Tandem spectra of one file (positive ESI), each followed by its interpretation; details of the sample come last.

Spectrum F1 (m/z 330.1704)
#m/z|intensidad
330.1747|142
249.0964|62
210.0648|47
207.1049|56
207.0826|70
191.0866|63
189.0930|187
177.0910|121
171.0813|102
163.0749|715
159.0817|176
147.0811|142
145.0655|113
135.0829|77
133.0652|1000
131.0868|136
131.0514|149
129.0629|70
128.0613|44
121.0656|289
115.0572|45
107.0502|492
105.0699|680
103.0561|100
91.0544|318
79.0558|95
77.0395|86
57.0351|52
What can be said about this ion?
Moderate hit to 2,2`-{Methylenebis[(4,1-phenylene)oxymethylene]}bis(oxirane), c1cc(OCC2CO2)ccc1Cc1ccc(OCC2CO2)cc1; C19H20O4 as [M+NH4]+. The formula is firmer than the structure. RT 546 s.
Peaks:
  77.0395 = C6H5+
  79.0558 = C6H7+
  91.0544 = C7H7+
  107.0502 = C7H7O+
  121.0656 = C8H9O+
  133.0652 = C9H9O+ (C10H15NO3 lost)
  145.0655 = C10H9O+ (C9H15NO3 lost)
  147.0811 = C10H11O+ (C9H13NO3 lost)
  159.0817 = C11H11O+ (C8H13NO3 lost)
  163.0749 = C10H11O2+ (C9H13NO2 lost)
  171.0813 = C12H11O+ (C7H13NO3 lost)
  189.0930 = C12H13O2+ (C7H11NO2 lost)

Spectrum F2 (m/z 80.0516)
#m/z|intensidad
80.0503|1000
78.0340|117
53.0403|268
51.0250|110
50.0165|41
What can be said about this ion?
The ion is C5H6N+. RT 546 s.
Peaks:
  53.0403 = C4H5+ (HCN lost)
  80.0503 = precursor

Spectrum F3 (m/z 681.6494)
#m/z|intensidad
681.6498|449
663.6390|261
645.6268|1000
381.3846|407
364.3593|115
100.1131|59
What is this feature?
Likely formula C42H84N2O4 ([M+H]+, ion C42H85N2O4+). RT 574 s.
Peaks:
  100.1131 = C6H14N+
  364.3593 = C24H46NO+
  381.3846 = C24H49N2O+
  645.6268 = C42H81N2O2+ (2 H2O lost)
  663.6390 = C42H83N2O3+ (H2O lost)
  681.6498 = precursor
Possible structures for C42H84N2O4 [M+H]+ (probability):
  CCCCCCC(O)CCCCCCCCCCC(=O)NCCCCCCNC(=O)CCCCCCCCCCC(O)CCCCCC, p=0.46
  CCCCCCCCC(O)CCCCCCCCC(=O)NCCCCCCNC(=O)CCCCCCCCC(O)CCCCCCCC, p=0.05
  something else, p=0.49

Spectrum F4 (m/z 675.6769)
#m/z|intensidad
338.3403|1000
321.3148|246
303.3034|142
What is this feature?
The ion is C44H87N2O2+. RT 587 s.
Peaks:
  321.3148 = C22H41O+
  338.3403 = C22H44NO+

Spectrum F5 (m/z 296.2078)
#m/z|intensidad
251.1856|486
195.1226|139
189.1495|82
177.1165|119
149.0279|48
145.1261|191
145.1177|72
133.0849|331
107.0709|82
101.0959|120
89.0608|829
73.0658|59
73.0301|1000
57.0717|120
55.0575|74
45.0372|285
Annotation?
Likely formula C13H26O6 ([M+NH4]+, ion C13H30NO6+). RT 595 s.
Peaks:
  73.0301 = C3H5O2+
  73.0658 = C4H9O+
  89.0608 = C4H9O2+
  101.0959 = C6H13O+ (C7H17NO5 lost)
  107.0709 = C4H11O3+ (C9H19NO3 lost)
  133.0849 = C6H13O3+ (C7H17NO3 lost)
  189.1495 = C10H21O3+ (C3H9NO3 lost)
  195.1226 = C8H19O5+ (C5H11NO lost)
  251.1856 = C12H27O5+ (CH3NO lost)
Possible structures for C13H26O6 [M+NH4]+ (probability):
  CCCCOCCOCCOCCOCCOC=O (in silico), p=0.22
  something else, p=0.78

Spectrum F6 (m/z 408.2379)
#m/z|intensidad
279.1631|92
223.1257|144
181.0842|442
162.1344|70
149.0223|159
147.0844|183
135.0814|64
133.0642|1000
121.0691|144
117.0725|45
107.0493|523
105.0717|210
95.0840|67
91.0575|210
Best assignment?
Likely formula C22H30O6 ([M+NH4]+, ion C22H34NO6+). RT 596 s.
Peaks:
  107.0493 = C7H7O+
  133.0642 = C9H9O+
  135.0814 = C9H11O+
  149.0223 = C8H5O3+

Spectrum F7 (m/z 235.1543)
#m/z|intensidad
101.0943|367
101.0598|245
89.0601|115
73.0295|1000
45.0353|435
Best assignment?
Likely formula C11H22O5 ([M+H]+, ion C11H23O5+). RT 601 s.
Peaks:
  73.0295 = C3H5O2+ (C8H18O3 lost)
  89.0601 = C4H9O2+ (C7H14O3 lost)
  101.0598 = C5H9O2+ (C6H14O3 lost)
Possible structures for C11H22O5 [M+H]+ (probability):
  2-[2-(2-butoxyethoxy)ethoxy]ethyl formate, CCCCOCCOCCOCCOC=O, p=0.28
  something else, p=0.72

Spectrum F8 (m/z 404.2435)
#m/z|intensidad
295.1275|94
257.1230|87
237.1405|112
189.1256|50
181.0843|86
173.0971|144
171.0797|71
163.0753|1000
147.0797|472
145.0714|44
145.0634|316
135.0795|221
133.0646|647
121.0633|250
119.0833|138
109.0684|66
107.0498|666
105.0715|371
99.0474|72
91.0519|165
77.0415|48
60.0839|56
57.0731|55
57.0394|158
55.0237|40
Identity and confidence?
The ion is C23H34NO5+. RT 602 s.
Peaks:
  105.0715 = C8H9+
  107.0498 = C7H7O+
  133.0646 = C9H9O+
  135.0795 = C9H11O+
  147.0797 = C10H11O+
  163.0753 = C10H11O2+
  171.0797 = C12H11O+
  173.0971 = C12H13O+

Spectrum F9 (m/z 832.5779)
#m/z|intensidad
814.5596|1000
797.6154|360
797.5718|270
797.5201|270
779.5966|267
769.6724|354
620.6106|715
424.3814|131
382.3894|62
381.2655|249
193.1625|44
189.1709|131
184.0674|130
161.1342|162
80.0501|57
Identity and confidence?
Unassigned. RT 614 s.

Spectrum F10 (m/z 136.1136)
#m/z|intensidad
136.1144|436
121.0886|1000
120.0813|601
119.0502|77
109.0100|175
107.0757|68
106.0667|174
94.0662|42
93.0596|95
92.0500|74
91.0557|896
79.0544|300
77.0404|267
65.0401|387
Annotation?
The ion is C9H14N+. RT 618 s.
Peaks:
  65.0401 = C5H5+ (C4H9N lost)
  79.0544 = C6H7+ (C3H7N lost)
  91.0557 = C7H7+ (C2H7N lost)
  92.0500 = C6H6N+ (C3H8 lost)
  94.0662 = C6H8N+ (C3H6 lost)
  106.0667 = C7H8N+ (C2H6 lost)
  120.0813 = C8H10N+ (CH4 lost)

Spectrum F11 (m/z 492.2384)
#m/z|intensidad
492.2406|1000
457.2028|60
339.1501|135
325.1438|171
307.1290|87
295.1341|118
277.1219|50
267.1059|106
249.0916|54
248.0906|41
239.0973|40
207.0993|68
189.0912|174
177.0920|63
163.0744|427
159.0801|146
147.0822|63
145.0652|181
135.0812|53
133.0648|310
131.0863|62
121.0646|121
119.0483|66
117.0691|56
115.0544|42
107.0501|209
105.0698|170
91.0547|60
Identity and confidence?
The ion is C29H34NO6+. RT 633 s.
Peaks:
  91.0547 = C7H7+
  105.0698 = C8H9+
  107.0501 = C7H7O+
  115.0544 = C9H7+
  117.0691 = C9H9+
  119.0483 = C8H7O+
  121.0646 = C8H9O+
  131.0863 = C10H11+
  133.0648 = C9H9O+
  135.0812 = C9H11O+
  145.0652 = C10H9O+
  147.0822 = C10H11O+
  159.0801 = C11H11O+
  163.0744 = C10H11O2+
  177.0920 = C11H13O2+
  189.0912 = C12H13O2+
  248.0906 = C13H14NO4+
  249.0916 = C17H13O2+
  277.1219 = C19H17O2+
  295.1341 = C19H19O3+ (C10H15NO3 lost)
  325.1438 = C20H21O4+ (C9H13NO2 lost)
  457.2028 = C29H29O5+ (H2O + NH3 lost)
  492.2406 = precursor

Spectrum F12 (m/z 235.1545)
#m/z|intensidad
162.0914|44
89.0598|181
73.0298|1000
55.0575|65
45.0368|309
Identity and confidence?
Likely formula C11H22O5 ([M+H]+, ion C11H23O5+). RT 634 s.
Peaks:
  73.0298 = C3H5O2+ (C8H18O3 lost)
  89.0598 = C4H9O2+ (C7H14O3 lost)
Possible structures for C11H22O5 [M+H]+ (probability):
  2-[2-(2-butoxyethoxy)ethoxy]ethyl formate, CCCCOCCOCCOCCOC=O, p=0.29
  something else, p=0.71

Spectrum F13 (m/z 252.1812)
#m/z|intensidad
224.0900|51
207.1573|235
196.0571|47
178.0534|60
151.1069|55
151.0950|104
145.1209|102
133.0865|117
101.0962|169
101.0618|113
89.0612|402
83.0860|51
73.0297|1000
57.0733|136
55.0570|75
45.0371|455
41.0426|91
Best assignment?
The ion is C11H26NO5+. This ion alone may not settle the call. RT 635 s.
Peaks:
  73.0297 = C3H5O2+ (C8H21NO3 lost)
  83.0860 = C6H11+ (C5H15NO5 lost)
  89.0612 = C4H9O2+ (C7H17NO3 lost)
  101.0962 = C6H13O+ (C5H13NO4 lost)
  133.0865 = C6H13O3+ (C5H13NO2 lost)

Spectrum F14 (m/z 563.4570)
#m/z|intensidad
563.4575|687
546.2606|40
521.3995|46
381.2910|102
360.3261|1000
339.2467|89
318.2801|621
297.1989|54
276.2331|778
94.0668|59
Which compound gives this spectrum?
Likely formula C37H58N2O2 ([M+H]+, ion C37H59N2O2+). RT 635 s.
Peaks:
  94.0668 = C6H8N+
  276.2331 = C18H30NO+
  297.1989 = C19H25N2O+
  318.2801 = C21H36NO+
  339.2467 = C22H31N2O+
  360.3261 = C24H42NO+
  381.2910 = C25H37N2O+ (C12H22O lost)
  563.4575 = precursor
Possible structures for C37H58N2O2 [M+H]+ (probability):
  CCCCCCCCCCCC(=O)N(C(=O)Nc1c(C(C)C)cccc1C(C)C)c1c(C(C)C)cccc1C(C)C (in silico), p=0.15
  something else, p=0.85

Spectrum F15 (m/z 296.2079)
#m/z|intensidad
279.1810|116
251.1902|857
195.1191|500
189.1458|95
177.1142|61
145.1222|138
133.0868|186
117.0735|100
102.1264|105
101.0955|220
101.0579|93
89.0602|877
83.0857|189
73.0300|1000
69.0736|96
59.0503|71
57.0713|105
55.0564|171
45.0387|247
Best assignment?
Likely formula C13H26O6 ([M+NH4]+, ion C13H30NO6+). RT 639 s.
Peaks:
  57.0713 = C4H9+
  59.0503 = C3H7O+
  73.0300 = C3H5O2+
  83.0857 = C6H11+
  89.0602 = C4H9O2+
  101.0955 = C6H13O+ (C7H17NO5 lost)
  133.0868 = C6H13O3+ (C7H17NO3 lost)
  145.1222 = C8H17O2+ (C5H13NO4 lost)
  177.1142 = C8H17O4+ (C5H13NO2 lost)
  279.1810 = C13H27O6+ (NH3 lost)
Possible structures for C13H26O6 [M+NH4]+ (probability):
  CCCCOCCOCCOCCOCCOC=O (in silico), p=0.22
  something else, p=0.78

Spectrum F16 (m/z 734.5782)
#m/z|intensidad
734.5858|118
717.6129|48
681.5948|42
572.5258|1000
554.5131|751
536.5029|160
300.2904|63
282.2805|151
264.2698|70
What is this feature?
Likely formula C40H79NO10 ([M+H]+, ion C40H80NO10+). RT 639 s.
Peaks:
  264.2698 = C18H34N+
  282.2805 = C18H36NO+
  300.2904 = C18H38NO2+
  536.5029 = C34H66NO3+ (C6H14O7 lost)
  554.5131 = C34H68NO4+ (C6H12O6 lost)
  572.5258 = C34H70NO5+ (C6H10O5 lost)
  734.5858 = precursor

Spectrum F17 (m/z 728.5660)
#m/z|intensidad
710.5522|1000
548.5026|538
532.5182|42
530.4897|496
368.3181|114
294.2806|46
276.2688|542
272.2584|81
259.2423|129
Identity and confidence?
Likely formula C41H77NO9 ([M+H]+, ion C41H78NO9+). RT 642 s.
Peaks:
  259.2423 = C19H31+
  272.2584 = C16H34NO2+
  276.2688 = C19H34N+
  294.2806 = C19H36NO+
  368.3181 = C22H42NO3+
  548.5026 = C35H66NO3+ (C6H12O6 lost)
  710.5522 = C41H76NO8+ (H2O lost)

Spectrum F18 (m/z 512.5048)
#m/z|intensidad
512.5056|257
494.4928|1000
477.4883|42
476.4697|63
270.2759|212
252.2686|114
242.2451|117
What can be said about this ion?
Likely formula C32H65NO3 ([M+H]+, ion C32H66NO3+). RT 646 s.
Peaks:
  252.2686 = C17H34N+
  494.4928 = C32H64NO2+ (H2O lost)
  512.5056 = precursor

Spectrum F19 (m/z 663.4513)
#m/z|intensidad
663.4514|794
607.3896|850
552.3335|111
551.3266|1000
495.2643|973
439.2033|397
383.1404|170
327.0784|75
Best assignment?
C42H63O4P, seen as [M+H]+. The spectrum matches Tris(2,4-di-tert-butylphenyl)phosphate, CC(C)(C)c1ccc(OP(=O)(Oc2ccc(C(C)(C)C)cc2C(C)(C)C)Oc2ccc(C(C)(C)C)cc2C(C)(C)C)c(C(C)(C)C)c1 (MSI level 2). A positional isomer or stereoisomer could give the same spectrum. RT 650 s.
Peaks:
  383.1404 = C22H24O4P+
  439.2033 = C26H32O4P+
  495.2643 = C30H40O4P+ (C12H24 lost)
  551.3266 = C34H48O4P+ (C8H16 lost)
  607.3896 = C38H56O4P+ (C4H8 lost)
  663.4514 = precursor

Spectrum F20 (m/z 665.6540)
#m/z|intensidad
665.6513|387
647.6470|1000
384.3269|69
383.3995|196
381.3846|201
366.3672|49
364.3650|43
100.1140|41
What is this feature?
Likely formula C42H84N2O3 ([M+H]+, ion C42H85N2O3+). RT 659 s.
Peaks:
  381.3846 = C24H49N2O+
  383.3995 = C24H51N2O+
  647.6470 = C42H83N2O2+ (H2O lost)
  665.6513 = precursor
Possible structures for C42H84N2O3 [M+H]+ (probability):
  CCCCCCCCCCCCCCCCCC(=O)NCCCCCCNC(=O)CCCCCCCCCCC(O)CCCCCC (in silico), p=0.16
  CCCCCCCCCCCCCCCCCC(=O)NCCCCCCNC(=O)CC(O)CCCCCCCCCCCCCCC (in silico), p=0.04
  something else, p=0.80

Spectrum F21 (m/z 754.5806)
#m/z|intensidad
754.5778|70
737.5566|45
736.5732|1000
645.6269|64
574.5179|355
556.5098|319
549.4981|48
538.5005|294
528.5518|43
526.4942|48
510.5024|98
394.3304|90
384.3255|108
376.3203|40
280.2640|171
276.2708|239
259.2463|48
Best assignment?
[M+H]+ of HexCer 37:3;O3, C43H79NO9. RT 660 s.
Peaks:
  276.2708 = C19H34N+
  280.2640 = C18H34NO+
  376.3203 = C24H42NO2+
  384.3255 = C26H42NO+
  394.3304 = C24H44NO3+
  510.5024 = C36H64N+
  528.5518 = C37H70N+
  556.5098 = C37H66NO2+ (C6H14O7 lost)
  574.5179 = C37H68NO3+ (C6H12O6 lost)
  736.5732 = C43H78NO8+ (H2O lost)
  737.5566 = C43H77O9+ (NH3 lost)
  754.5778 = precursor

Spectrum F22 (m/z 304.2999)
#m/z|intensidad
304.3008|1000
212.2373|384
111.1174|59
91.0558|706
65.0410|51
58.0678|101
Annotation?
[M]+ of C21H38N: Benzododecinium, CCCCCCCCCCCC[N+](C)(C)Cc1ccccc1, or an isomer much like it. RT 661 s.
Peaks:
  91.0558 = C7H7+
  111.1174 = C8H15+ (C13H23N lost)
  212.2373 = C14H30N+ (C7H8 lost)
  304.3008 = precursor
Possible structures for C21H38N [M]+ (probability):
  Benzododecinium, CCCCCCCCCCCC[N+](C)(C)Cc1ccccc1, p=0.48
  something else, p=0.52

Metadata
Source given for the study: unidentified soil organisms
Mass spectrometer: TripleTOF 5600
Study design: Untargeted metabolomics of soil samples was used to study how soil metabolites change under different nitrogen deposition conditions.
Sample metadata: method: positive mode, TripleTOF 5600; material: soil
Project: Nitrogen deposition soil samples
Keywords: untargeted soil metabolomics
Repository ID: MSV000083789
